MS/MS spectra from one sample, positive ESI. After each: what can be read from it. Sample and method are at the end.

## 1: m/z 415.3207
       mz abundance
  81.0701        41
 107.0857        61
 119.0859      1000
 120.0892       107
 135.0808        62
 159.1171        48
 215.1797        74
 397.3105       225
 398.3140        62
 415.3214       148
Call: Ion formula C27H43O3+; adduct and structure open. It comes off at 5.0 min.
Fragment ions: 81.0701 C6H9+; 107.0857 C8H11+; 119.0859 C9H11+; 135.0808 C9H11O+; 159.1171 C12H15+; 215.1797 C16H23+; 397.3105 C27H41O2+; 415.3214 C27H43O3+ precursor

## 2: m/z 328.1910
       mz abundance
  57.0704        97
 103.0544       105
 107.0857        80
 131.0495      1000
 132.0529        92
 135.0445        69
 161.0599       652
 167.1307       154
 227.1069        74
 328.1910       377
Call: Ion formula C20H26NO3+; adduct and structure open. It comes off at 5.2 min.
Fragment ions: 57.0704 C4H9+; 103.0544 C8H7+; 107.0857 C8H11+; 131.0495 C9H7O+; 135.0445 C8H7O2+; 161.0599 C10H9O2+; 227.1069 C15H15O2+; 328.1910 C20H26NO3+ precursor

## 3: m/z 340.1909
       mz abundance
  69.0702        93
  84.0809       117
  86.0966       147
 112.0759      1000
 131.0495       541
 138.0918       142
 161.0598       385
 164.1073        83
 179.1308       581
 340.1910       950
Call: Ion formula C21H26NO3+; adduct and structure open. Likely class: Benzodioxoles. It comes off at 5.4 min.
Fragment ions: 69.0702 C5H9+; 84.0809 C5H10N+; 86.0966 C5H12N+; 112.0759 C6H10NO+; 131.0495 C9H7O+; 138.0918 C8H12NO+; 161.0598 C10H9O2+; 164.1073 C10H14NO+; 179.1308 C11H17NO+•; 340.1910 C21H26NO3+ precursor

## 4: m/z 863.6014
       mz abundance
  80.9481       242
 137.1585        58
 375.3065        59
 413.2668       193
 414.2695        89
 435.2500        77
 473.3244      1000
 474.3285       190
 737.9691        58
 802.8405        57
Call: No confident match or formula. It comes off at 5.0 min.

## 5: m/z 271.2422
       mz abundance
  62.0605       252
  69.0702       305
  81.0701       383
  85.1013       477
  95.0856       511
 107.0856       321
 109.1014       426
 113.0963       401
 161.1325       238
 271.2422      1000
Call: Ion formula C20H31+; adduct and structure open. It comes off at 5.5 min.
Fragment ions: 69.0702 C5H9+; 81.0701 C6H9+; 85.1013 C6H13+; 95.0856 C7H11+; 107.0856 C8H11+; 109.1014 C8H13+; 161.1325 C12H17+; 271.2422 C20H31+ precursor

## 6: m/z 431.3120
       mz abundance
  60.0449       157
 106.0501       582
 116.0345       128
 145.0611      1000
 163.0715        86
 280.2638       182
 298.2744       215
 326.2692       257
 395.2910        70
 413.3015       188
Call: C22H43N2O6+; most likely C22H42N2O6 as [M+H]+. No structure assigned. It comes off at 5.3 min.
Ranked candidates for C22H42N2O6 [M+H]+: N-3-hydroxy-13-methyl-hexadecanoyl glycyl-serine, CC(C)CCCCCCCCCCCC(O)CC(=O)NCC(=O)NC(CO)C(=O)O: 0.30; CCCCCCCCCCCCCCC(O)CC(=O)NCC(=O)NC(CO)C(=O)O (in silico): 0.03; CCCC(C)CCCCCCCCCC(O)CC(=O)NCC(=O)NC(CO)C(=O)O: 0.03; none of these: 0.64
Fragment ions: 60.0449 C2H6NO+; 106.0501 C3H8NO3+; 116.0345 C4H6NO3+; 145.0611 C5H9N2O3+; 163.0715 C5H11N2O4+; 280.2638 C18H34NO+; 298.2744 C18H36NO2+; 326.2692 C19H36NO3+; 395.2910 C22H39N2O4+; 413.3015 C22H41N2O5+

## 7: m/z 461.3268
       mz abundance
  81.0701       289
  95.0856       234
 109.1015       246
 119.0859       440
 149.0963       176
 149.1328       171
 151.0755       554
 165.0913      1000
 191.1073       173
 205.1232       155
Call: Ion formula C28H45O5+; adduct and structure open. It comes off at 5.1 min.
Fragment ions: 81.0701 C6H9+; 95.0856 C7H11+; 109.1015 C8H13+; 119.0859 C9H11+; 149.0963 C10H13O+; 149.1328 C11H17+; 151.0755 C9H11O2+; 165.0913 C10H13O2+; 191.1073 C12H15O2+; 205.1232 C13H17O2+

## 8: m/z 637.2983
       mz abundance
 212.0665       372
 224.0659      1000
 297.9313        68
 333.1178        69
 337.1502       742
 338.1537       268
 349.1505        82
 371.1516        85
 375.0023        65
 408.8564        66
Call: No confident match or formula. It comes off at 5.7 min.

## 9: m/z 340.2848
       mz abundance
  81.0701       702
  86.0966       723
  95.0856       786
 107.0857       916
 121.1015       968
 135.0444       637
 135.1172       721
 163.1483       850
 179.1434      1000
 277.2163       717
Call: Ion formula C20H38NO3+; adduct and structure open. It comes off at 5.5 min.
Fragment ions: 81.0701 C6H9+; 95.0856 C7H11+; 107.0857 C8H11+; 121.1015 C9H13+; 135.0444 C8H7O2+; 135.1172 C10H15+; 163.1483 C12H19+; 179.1434 C12H19O+; 277.2163 C18H29O2+

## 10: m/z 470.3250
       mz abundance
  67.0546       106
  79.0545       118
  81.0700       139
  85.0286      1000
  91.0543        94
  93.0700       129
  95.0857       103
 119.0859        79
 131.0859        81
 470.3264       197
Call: Ion formula C29H44NO4+; adduct and structure open. It comes off at 5.1 min.
Fragment ions: 67.0546 C5H7+; 79.0545 C6H7+; 81.0700 C6H9+; 85.0286 C4H5O2+; 91.0543 C7H7+; 93.0700 C7H9+; 95.0857 C7H11+; 119.0859 C9H11+; 131.0859 C10H11+; 470.3264 C29H44NO4+ precursor

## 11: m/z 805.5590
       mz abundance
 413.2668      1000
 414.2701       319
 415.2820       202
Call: No annotation. It comes off at 5.0 min.

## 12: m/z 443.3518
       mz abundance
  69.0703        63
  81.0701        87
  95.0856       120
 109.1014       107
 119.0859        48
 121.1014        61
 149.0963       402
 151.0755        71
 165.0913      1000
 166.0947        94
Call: Ion formula C29H47O3+; adduct and structure open. Likely class: Prenol lipids. It comes off at 5.2 min.
Fragment ions: 69.0703 C5H9+; 81.0701 C6H9+; 95.0856 C7H11+; 109.1014 C8H13+; 119.0859 C9H11+; 121.1014 C9H13+; 149.0963 C10H13O+; 151.0755 C9H11O2+; 165.0913 C10H13O2+

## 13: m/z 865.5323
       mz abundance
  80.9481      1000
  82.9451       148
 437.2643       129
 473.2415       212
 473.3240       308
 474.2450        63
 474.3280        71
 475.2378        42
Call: Unassigned. It comes off at 5.0 min.

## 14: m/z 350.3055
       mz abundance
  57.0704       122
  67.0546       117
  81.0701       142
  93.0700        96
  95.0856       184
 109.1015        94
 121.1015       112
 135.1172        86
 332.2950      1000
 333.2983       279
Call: Ion formula C22H40NO2+; adduct and structure open. It comes off at 5.6 min.
Fragment ions: 57.0704 C4H9+; 67.0546 C5H7+; 81.0701 C6H9+; 93.0700 C7H9+; 95.0856 C7H11+; 109.1015 C8H13+; 121.1015 C9H13+; 135.1172 C10H15+; 332.2950 C22H38NO+

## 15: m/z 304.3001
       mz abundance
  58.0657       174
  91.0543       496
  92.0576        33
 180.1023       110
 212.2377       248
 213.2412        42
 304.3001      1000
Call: Benzododecinium, CCCCCCCCCCCC[N+](C)(C)Cc1ccccc1 or a close isomer (C21H38N, [M]+). It comes off at 5.0 min.
Ranked candidates for C21H38N [M]+: Benzododecinium, CCCCCCCCCCCC[N+](C)(C)Cc1ccccc1: 0.94; none of these: 0.06
Fragment ions: 58.0657 C3H8N+; 91.0543 C7H7+; 212.2377 C14H30N+; 304.3001 C21H38N+ precursor

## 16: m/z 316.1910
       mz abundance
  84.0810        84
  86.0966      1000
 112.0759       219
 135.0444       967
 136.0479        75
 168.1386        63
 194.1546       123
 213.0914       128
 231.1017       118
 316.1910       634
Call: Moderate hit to piperettine, O=C(CCCCC=Cc1ccc2c(c1)OCO2)N1CCCCC1; C19H25NO3 as [M+H]+. The formula is firmer than the structure. It comes off at 5.1 min.
Fragment ions: 84.0810 C5H10N+; 86.0966 C5H12N+; 112.0759 C6H10NO+; 135.0444 C8H7O2+; 194.1546 C12H20NO+; 213.0914 C14H13O2+; 231.1017 C14H15O3+; 316.1910 C19H26NO3+ precursor

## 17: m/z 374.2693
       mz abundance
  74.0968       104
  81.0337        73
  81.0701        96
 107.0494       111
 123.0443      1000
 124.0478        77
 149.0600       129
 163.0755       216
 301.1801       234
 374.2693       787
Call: C23H36NO3+; most likely C23H35NO3 as [M+H]+. No structure assigned. Likely class: Phenols. It comes off at 5.3 min.
Ranked candidates for C23H35NO3 [M+H]+: CC(C)CNC(=O)C=CC=CCCCCCCCCc1ccc(O)c(O)c1 (in silico): 0.20; none of these: 0.80
Fragment ions: 74.0968 C4H12N+; 81.0337 C5H5O+; 81.0701 C6H9+; 107.0494 C7H7O+; 123.0443 C7H7O2+; 149.0600 C9H9O2+; 163.0755 C10H11O2+; 301.1801 C19H25O3+; 374.2693 C23H36NO3+ precursor

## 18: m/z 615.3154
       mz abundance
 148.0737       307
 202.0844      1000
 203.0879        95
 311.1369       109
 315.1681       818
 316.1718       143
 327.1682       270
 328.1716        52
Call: C33H44N4NaO6+; most likely C33H44N4O6 as [M+Na]+. No structure assigned. Likely class: Tetrapyrroles and derivatives. It comes off at 5.6 min.
Ranked candidates for C33H44N4O6 [M+Na]+: C=CC1=C(C)C(Cc2[nH]c(CC3=C(CCC(=O)O)C(C)C(=CC4NC(=O)C(C)C4CC)N3)c(CCC(=O)O)c2C)NC1=O: 0.14; none of these: 0.86
Fragment ions: 148.0737 C7H11NNaO+; 202.0844 C10H13NNaO2+; 311.1369 C16H20N2NaO3+

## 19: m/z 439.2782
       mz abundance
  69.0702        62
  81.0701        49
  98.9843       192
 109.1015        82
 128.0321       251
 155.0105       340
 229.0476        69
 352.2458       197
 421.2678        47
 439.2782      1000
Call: C21H40N2NaO6+; most likely C21H40N2O6 as [M+Na]+. No structure assigned. It comes off at 5.2 min.
Fragment ions: 69.0702 C5H9+; 81.0701 C6H9+; 109.1015 C8H13+; 128.0321 C3H7NNaO3+; 352.2458 C18H35NNaO4+; 421.2678 C21H38N2NaO5+; 439.2782 C21H40N2NaO6+ precursor

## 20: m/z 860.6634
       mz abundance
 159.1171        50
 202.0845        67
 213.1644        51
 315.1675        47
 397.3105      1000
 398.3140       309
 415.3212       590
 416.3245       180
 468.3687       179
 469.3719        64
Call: No confident match or formula. It comes off at 5.0 min.

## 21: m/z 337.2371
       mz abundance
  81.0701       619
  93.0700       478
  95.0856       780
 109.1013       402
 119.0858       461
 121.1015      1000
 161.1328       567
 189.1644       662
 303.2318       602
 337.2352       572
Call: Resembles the [M+H-H2O]+ spectrum of 5-(4-acetyloxy-3-hydroxy-2,5,5,8a-tetramethyl-3,4,4a,6,7,8-hexahydronaphthalen-1-yl)-3-methylpentanoic acid (CC(=O)OC1C(O)C(C)=C(CCC(C)CC(=O)O)C2(C)CCCC(C)(C)C12, m/z 363.2530); the precursor differs by -C2H2. (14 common, 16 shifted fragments) That gives C20H33O4+. The link is tentative. It comes off at 5.3 min.
Fragment ions: 81.0701 C6H9+; 93.0700 C7H9+; 95.0856 C7H11+; 109.1013 C8H13+; 119.0858 C9H11+; 121.1015 C9H13+; 161.1328 C12H17+; 189.1644 C14H21+; 337.2352 C20H33O4+ precursor

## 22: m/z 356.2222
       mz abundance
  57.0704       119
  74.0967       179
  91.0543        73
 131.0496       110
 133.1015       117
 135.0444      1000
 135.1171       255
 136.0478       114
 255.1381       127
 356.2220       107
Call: Ion formula C22H30NO3+; adduct and structure open. It comes off at 5.7 min.
Fragment ions: 57.0704 C4H9+; 74.0967 C4H12N+; 91.0543 C7H7+; 131.0496 C9H7O+; 133.1015 C10H13+; 135.0444 C8H7O2+; 135.1171 C10H15+; 255.1381 C17H19O2+; 356.2220 C22H30NO3+ precursor

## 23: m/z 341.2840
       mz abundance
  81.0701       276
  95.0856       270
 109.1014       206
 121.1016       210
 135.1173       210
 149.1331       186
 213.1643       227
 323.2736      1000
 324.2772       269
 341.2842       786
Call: Ion formula C24H37O+; adduct and structure open. It comes off at 5.7 min.
Fragment ions: 81.0701 C6H9+; 95.0856 C7H11+; 109.1014 C8H13+; 121.1016 C9H13+; 135.1173 C10H15+; 149.1331 C11H17+; 213.1643 C16H21+; 323.2736 C24H35+; 341.2842 C24H37O+ precursor

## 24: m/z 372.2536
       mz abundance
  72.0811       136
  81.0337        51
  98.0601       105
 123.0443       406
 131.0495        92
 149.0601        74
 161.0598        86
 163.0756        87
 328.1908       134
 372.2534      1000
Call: C23H34NO3+; most likely C23H33NO3 as [M+H]+. No structure assigned. It comes off at 5.2 min.
Ranked candidates for C23H33NO3 [M+H]+: O=C(C=CC=CCCCCCCCCc1ccc(O)c(O)c1)N1CCCC1 (in silico): 0.17; none of these: 0.83
Fragment ions: 72.0811 C4H10N+; 81.0337 C5H5O+; 98.0601 C5H8NO+; 123.0443 C7H7O2+; 131.0495 C9H7O+; 149.0601 C9H9O2+; 161.0598 C10H9O2+; 163.0756 C10H11O2+; 328.1908 C20H26NO3+; 372.2534 C23H34NO3+ precursor

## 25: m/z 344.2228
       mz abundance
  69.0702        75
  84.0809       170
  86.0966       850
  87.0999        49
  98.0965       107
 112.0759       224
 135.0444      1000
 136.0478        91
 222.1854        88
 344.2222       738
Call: Level 2: Piperolein B | C21H29NO3 | [M+H]+ | O=C(CCCCCCC=Cc1ccc2c(c1)OCO2)N1CCCCC1 A positional isomer or stereoisomer could give the same spectrum. It comes off at 5.6 min.
Fragment ions: 69.0702 C5H9+; 84.0809 C5H10N+ tetrahydropyridinium (piperidine type); 86.0966 C5H12N+; 98.0965 C6H12N+; 112.0759 C6H10NO+; 135.0444 C8H7O2+; 222.1854 C14H24NO+; 344.2222 C21H30NO3+ precursor

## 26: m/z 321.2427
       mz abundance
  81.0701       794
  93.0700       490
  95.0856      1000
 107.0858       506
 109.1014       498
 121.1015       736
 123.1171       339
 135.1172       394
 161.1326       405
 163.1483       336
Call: Ion formula C20H33O3+; adduct and structure open. It comes off at 5.5 min.
Fragment ions: 81.0701 C6H9+; 93.0700 C7H9+; 95.0856 C7H11+; 107.0858 C8H11+; 109.1014 C8H13+; 121.1015 C9H13+; 123.1171 C9H15+; 135.1172 C10H15+; 161.1326 C12H17+; 163.1483 C12H19+

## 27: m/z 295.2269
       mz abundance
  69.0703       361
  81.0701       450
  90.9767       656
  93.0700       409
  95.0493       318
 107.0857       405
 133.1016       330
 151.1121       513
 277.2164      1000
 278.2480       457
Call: C18H31O3+; most likely C18H30O3 as [M+H]+. No structure assigned. It comes off at 5.7 min.
Fragment ions: 69.0703 C5H9+; 81.0701 C6H9+; 93.0700 C7H9+; 95.0493 C6H7O+; 107.0857 C8H11+; 133.1016 C10H13+; 151.1121 C10H15O+; 277.2164 C18H29O2+

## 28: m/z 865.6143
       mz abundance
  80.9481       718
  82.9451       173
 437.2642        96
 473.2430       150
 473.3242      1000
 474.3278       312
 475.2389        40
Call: Unassigned. It comes off at 5.0 min.

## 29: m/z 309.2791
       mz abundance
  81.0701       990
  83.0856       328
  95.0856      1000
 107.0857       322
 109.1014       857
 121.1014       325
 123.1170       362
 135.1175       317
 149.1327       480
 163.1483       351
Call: Ion formula C20H37O2+; adduct and structure open. It comes off at 5.7 min.
Fragment ions: 81.0701 C6H9+; 83.0856 C6H11+; 95.0856 C7H11+; 107.0857 C8H11+; 109.1014 C8H13+; 121.1014 C9H13+; 123.1170 C9H15+; 135.1175 C10H15+; 149.1327 C11H17+; 163.1483 C12H19+

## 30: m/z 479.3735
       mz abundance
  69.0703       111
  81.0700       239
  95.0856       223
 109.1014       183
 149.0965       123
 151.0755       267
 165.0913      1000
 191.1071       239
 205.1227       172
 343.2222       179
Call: C29H51O5+; most likely C29H50O5 as [M+H]+. No structure assigned. Likely class: Prenol lipids. It comes off at 5.5 min.
Ranked candidates for C29H50O5 [M+H]+: Cc1c(C)c2c(c(C)c1O)CCC(C)(CCCC(C)CCCC(C)(O)CCC(O)C(C)(C)O)O2: 0.30; Cc1c(C)c2c(c(C)c1O)CCC(C)(CCCC(CO)CCCC(CO)CCCC(C)CO)O2: 0.12; CCC(O)C(O)CCC(C)(O)CCCC(C)CCCC1(C)CCc2c(C)c(O)c(C)c(C)c2O1: 0.06; none of these: 0.52
Fragment ions: 69.0703 C5H9+; 81.0700 C6H9+; 95.0856 C7H11+; 109.1014 C8H13+; 149.0965 C10H13O+; 151.0755 C9H11O2+; 165.0913 C10H13O2+; 191.1071 C12H15O2+; 205.1227 C13H17O2+

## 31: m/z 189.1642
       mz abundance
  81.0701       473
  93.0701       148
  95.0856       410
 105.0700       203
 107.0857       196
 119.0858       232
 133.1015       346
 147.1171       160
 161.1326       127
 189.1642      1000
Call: Ion formula C14H21+; adduct and structure open. It comes off at 5.4 min.
Fragment ions: 81.0701 C6H9+; 93.0701 C7H9+; 95.0856 C7H11+; 105.0700 C8H9+; 107.0857 C8H11+; 119.0858 C9H11+; 133.1015 C10H13+; 147.1171 C11H15+; 161.1326 C12H17+; 189.1642 C14H21+ precursor

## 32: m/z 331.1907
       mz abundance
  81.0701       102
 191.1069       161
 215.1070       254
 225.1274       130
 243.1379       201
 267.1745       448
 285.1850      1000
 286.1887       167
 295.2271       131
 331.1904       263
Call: Level 3: C20H26O4 | [M+H]+ | carnosol or isomer | c1(O)c(O)c(C(C)C)cc2c1C13CCCC(C)(C)C1CC2OC3=O. It comes off at 5.1 min.
Fragment ions: 191.1069 C12H15O2+; 215.1070 C14H15O2+; 225.1274 C16H17O+; 243.1379 C16H19O2+; 267.1745 C19H23O+; 285.1850 C19H25O2+; 331.1904 C20H27O4+ precursor

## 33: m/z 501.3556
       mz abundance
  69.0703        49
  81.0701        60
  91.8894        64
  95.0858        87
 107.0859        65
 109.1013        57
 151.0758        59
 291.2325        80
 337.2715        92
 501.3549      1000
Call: C29H50NaO5+; most likely C29H50O5 as [M+Na]+. No structure assigned. Likely class: Prenol lipids. This ion alone may not settle the call. It comes off at 5.6 min.
Fragment ions: 69.0703 C5H9+; 81.0701 C6H9+; 95.0858 C7H11+; 107.0859 C8H11+; 109.1013 C8H13+; 151.0758 C9H11O2+; 291.2325 C19H31O2+; 337.2715 C19H38NaO3+; 501.3549 C29H50NaO5+ precursor

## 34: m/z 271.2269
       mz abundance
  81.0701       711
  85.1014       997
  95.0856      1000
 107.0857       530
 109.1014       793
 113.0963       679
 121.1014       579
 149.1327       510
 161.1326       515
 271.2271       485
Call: C16H31O3+; most likely C16H30O3 as [M+H]+. No structure assigned. It comes off at 5.5 min.
Ranked candidates for C16H30O3 [M+H]+: 10-keto palmitic acid, CCCCCCC(=O)CCCCCCCCC(=O)O: 0.30; none of these: 0.70
Fragment ions: 81.0701 C6H9+; 85.1014 C6H13+; 95.0856 C7H11+; 107.0857 C8H11+; 109.1014 C8H13+; 113.0963 C7H13O+; 121.1014 C9H13+; 149.1327 C11H17+; 271.2271 C16H31O3+ precursor

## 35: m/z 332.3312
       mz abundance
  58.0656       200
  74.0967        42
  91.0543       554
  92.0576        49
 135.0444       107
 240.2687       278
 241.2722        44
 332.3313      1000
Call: Benzyl-dimethyl-tetradecylammonium, CCCCCCCCCCCCCC[N+](C)(C)Cc1ccccc1 or a close isomer (C23H42N, [M]+). It comes off at 5.4 min.
Ranked candidates for C23H42N [M]+: Benzyl-dimethyl-tetradecylammonium, CCCCCCCCCCCCCC[N+](C)(C)Cc1ccccc1: 0.94; none of these: 0.06
Fragment ions: 58.0656 C3H8N+; 74.0967 C4H12N+; 91.0543 C7H7+; 240.2687 C16H34N+; 332.3313 C23H42N+ precursor

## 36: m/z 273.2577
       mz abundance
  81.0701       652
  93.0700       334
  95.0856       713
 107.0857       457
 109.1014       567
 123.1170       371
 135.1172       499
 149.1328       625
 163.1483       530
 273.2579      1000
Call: Ion formula C20H33+; adduct and structure open. It comes off at 5.6 min.
Fragment ions: 81.0701 C6H9+; 93.0700 C7H9+; 95.0856 C7H11+; 107.0857 C8H11+; 109.1014 C8H13+; 123.1170 C9H15+; 135.1172 C10H15+; 149.1328 C11H17+; 163.1483 C12H19+; 273.2579 C20H33+ precursor

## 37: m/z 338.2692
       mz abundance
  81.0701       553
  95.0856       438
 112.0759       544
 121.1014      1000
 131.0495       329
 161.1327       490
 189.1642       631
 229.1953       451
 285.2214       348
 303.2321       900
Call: Ion formula C20H36NO3+; adduct and structure open. It comes off at 5.3 min.
Fragment ions: 81.0701 C6H9+; 95.0856 C7H11+; 121.1014 C9H13+; 131.0495 C9H7O+; 161.1327 C12H17+; 189.1642 C14H21+; 229.1953 C17H25+; 285.2214 C20H29O+; 303.2321 C20H31O2+

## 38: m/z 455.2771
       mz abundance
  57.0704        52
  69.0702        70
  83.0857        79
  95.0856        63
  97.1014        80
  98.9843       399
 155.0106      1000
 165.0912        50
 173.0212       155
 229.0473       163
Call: Ion formula C21H44O8P+; adduct and structure open. It comes off at 5.4 min.
Fragment ions: 57.0704 C4H9+; 69.0702 C5H9+; 83.0857 C6H11+; 95.0856 C7H11+; 97.1014 C7H13+; 98.9843 H4O4P+; 155.0106 C3H8O5P+; 165.0912 C10H13O2+; 173.0212 C3H10O6P+; 229.0473 C6H14O7P+

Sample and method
Sample origin: Homo sapiens
Instrument: Q Exactive
Preparation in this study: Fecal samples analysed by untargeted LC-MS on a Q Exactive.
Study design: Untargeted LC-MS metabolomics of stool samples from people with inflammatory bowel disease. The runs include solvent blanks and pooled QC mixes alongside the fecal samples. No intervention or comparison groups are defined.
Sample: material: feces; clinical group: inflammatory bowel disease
Study: IBD Stool Samples Metabolomics
